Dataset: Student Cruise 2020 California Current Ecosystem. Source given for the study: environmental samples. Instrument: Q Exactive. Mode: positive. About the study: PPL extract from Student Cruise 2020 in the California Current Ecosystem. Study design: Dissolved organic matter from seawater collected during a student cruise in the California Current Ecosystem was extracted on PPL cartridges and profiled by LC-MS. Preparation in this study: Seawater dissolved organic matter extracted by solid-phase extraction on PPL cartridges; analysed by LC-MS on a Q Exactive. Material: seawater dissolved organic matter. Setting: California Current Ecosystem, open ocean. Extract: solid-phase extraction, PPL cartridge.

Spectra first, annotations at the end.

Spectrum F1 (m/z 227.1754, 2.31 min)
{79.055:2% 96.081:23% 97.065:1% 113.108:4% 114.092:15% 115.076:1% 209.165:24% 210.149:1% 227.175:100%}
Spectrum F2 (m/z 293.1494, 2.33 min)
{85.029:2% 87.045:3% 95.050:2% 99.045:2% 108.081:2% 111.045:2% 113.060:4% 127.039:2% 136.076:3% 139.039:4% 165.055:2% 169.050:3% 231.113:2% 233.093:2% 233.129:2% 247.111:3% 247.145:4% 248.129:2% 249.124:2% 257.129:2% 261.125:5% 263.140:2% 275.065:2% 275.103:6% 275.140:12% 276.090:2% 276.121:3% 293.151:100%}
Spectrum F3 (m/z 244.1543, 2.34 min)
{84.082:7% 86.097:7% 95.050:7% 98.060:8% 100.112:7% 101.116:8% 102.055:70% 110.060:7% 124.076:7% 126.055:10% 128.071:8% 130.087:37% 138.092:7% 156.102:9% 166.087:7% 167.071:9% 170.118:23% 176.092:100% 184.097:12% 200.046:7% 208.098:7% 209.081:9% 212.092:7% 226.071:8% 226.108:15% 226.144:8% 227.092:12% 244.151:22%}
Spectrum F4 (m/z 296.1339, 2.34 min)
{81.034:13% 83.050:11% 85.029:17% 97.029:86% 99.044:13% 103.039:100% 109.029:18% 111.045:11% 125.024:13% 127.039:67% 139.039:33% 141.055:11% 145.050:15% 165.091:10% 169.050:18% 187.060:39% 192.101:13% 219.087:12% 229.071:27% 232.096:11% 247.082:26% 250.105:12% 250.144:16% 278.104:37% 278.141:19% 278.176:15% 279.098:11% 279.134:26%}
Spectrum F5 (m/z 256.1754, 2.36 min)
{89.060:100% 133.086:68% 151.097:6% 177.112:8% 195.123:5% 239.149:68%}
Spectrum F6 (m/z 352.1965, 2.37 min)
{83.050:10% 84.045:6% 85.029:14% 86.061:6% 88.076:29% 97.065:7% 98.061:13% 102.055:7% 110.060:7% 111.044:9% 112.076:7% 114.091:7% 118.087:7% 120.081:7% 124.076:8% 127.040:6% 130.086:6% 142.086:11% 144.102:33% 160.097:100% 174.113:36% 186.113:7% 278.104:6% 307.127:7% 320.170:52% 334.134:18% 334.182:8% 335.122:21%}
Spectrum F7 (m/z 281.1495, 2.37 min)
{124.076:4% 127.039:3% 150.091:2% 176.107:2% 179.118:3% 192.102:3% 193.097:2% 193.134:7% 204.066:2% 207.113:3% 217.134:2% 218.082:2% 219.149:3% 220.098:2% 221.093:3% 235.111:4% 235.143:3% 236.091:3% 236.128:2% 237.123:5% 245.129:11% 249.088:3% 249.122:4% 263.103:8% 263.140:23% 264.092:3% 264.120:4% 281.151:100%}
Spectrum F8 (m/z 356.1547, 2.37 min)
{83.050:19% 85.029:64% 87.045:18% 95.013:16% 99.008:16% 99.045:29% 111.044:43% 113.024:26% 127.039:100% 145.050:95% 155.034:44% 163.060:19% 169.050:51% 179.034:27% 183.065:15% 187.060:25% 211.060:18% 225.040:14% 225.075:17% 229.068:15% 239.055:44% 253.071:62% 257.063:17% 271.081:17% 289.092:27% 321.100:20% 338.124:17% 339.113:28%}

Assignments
F1 (227.1754): The ion is C12H23N2O2+.
Fragment ions: 227.175 precursor; 209.165 C12H21N2O+; 115.076 C6H11O2+; 114.092 C6H12NO+; 113.108 C6H13N2+; 96.081 C6H10N+; 79.055 C6H7+
F2 (293.1494): The ion is C15H21N2O4+.
Fragment ions: 293.151 precursor; 275.140 C15H19N2O3+; 263.140 C14H19N2O3+; 261.125 C14H17N2O3+; 257.129 C15H17N2O2+; 249.124 C13H17N2O3+; 248.129 C14H18NO3+; 247.145 C14H19N2O2+; 233.129 C13H17N2O2+; 233.093 C12H13N2O3+; 231.113 C13H15N2O2+; 169.050 C8H9O4+; 165.055 C9H9O3+; 139.039 C7H7O3+; 136.076 C8H10NO+; 127.039 C6H7O3+; 113.060 C6H9O2+; 111.045 C6H7O2+; 108.081 C7H10N+; 99.045 C5H7O2+; 95.050 C6H7O+; 87.045 C4H7O2+; 85.029 C4H5O2+
F3 (244.1543): The ion is C12H22NO4+. Class: Carboxylic acids and derivatives.
Fragment ions: 226.144 C12H20NO3+; 184.097 C9H14NO3+; 176.092 C7H14NO4+; 170.118 C9H16NO2+; 167.071 C9H11O3+; 166.087 C9H12NO2+; 156.102 C8H14NO2+; 138.092 C8H12NO+; 130.087 C6H12NO2+; 128.071 C6H10NO2+; 126.055 C6H8NO2+; 124.076 C7H10NO+; 110.060 C6H8NO+; 102.055 C4H8NO2+; 100.112 C6H14N+; 98.060 C5H8NO+; 95.050 C6H7O+; 86.097 C5H12N+; 84.082 C5H10N+
F4 (296.1339): Likely formula C11H18O8 ([M+NH4]+, ion C11H22NO8+).
Fragment ions: 247.082 C10H15O7+; 229.071 C10H13O6+; 219.087 C9H15O6+; 187.060 C8H11O5+; 169.050 C8H9O4+; 165.091 C10H13O2+; 145.050 C6H9O4+; 141.055 C7H9O3+; 139.039 C7H7O3+; 127.039 C6H7O3+; 125.024 C6H5O3+; 111.045 C6H7O2+; 109.029 C6H5O2+; 103.039 C4H7O3+; 99.044 C5H7O2+; 97.029 C5H5O2+; 85.029 C4H5O2+; 83.050 C5H7O+; 81.034 C5H5O+
F5 (256.1754): Best structure, with high confidence: pentaethylene glycol, OCCOCCOCCOCCOCCO (C10H22O6, [M+NH4]+). Class: Organooxygen compounds.
Fragment ions: 239.149 C10H23O6+; 195.123 C8H19O5+; 177.112 C8H17O4+; 151.097 C6H15O4+; 133.086 C6H13O3+; 89.060 C4H9O2+
Possible structures for C10H22O6 [M+NH4]+ (probability): pentaethylene glycol, OCCOCCOCCOCCOCCO, p=91%; none of these, p=9%
F6 (352.1965): Likely formula C15H29NO8 ([M+H]+, ion C15H30NO8+).
Fragment ions: 186.113 C9H16NO3+; 174.113 C8H16NO3+; 160.097 C7H14NO3+; 144.102 C7H14NO2+; 142.086 C7H12NO2+; 130.086 C6H12NO2+; 127.040 C6H7O3+; 124.076 C7H10NO+; 120.081 C8H10N+; 118.087 C5H12NO2+; 114.091 C6H12NO+; 112.076 C6H10NO+; 111.044 C6H7O2+; 110.060 C6H8NO+; 102.055 C4H8NO2+; 98.061 C5H8NO+; 97.065 C6H9O+; 88.076 C4H10NO+; 86.061 C4H8NO+; 85.029 C4H5O2+; 84.045 C4H6NO+; 83.050 C5H7O+
F7 (281.1495): The ion is C14H21N2O4+.
Fragment ions: 281.151 precursor; 263.140 C14H19N2O3+; 245.129 C14H17N2O2+; 237.123 C12H17N2O3+; 236.128 C13H18NO3+; 221.093 C11H13N2O3+; 220.098 C12H14NO3+; 219.149 C13H19N2O+; 218.082 C12H12NO3+; 217.134 C13H17N2O+; 207.113 C11H15N2O2+; 204.066 C11H10NO3+; 193.134 C11H17N2O+; 193.097 C10H13N2O2+; 192.102 C11H14NO2+; 179.118 C10H15N2O+; 176.107 C11H14NO+; 150.091 C9H12NO+; 127.039 C6H7O3+; 124.076 C7H10NO+
F8 (356.1547): Likely formula C13H22O10 ([M+NH4]+, ion C13H26NO10+).
Fragment ions: 289.092 C12H17O8+; 271.081 C12H15O7+; 253.071 C12H13O6+; 239.055 C11H11O6+; 225.040 C10H9O6+; 211.060 C10H11O5+; 187.060 C8H11O5+; 183.065 C9H11O4+; 179.034 C9H7O4+; 169.050 C8H9O4+; 163.060 C6H11O5+; 155.034 C7H7O4+; 145.050 C6H9O4+; 127.039 C6H7O3+; 113.024 C5H5O3+; 111.044 C6H7O2+; 99.045 C5H7O2+; 99.008 C4H3O3+; 95.013 C5H3O2+; 87.045 C4H7O2+; 85.029 C4H5O2+; 83.050 C5H7O+
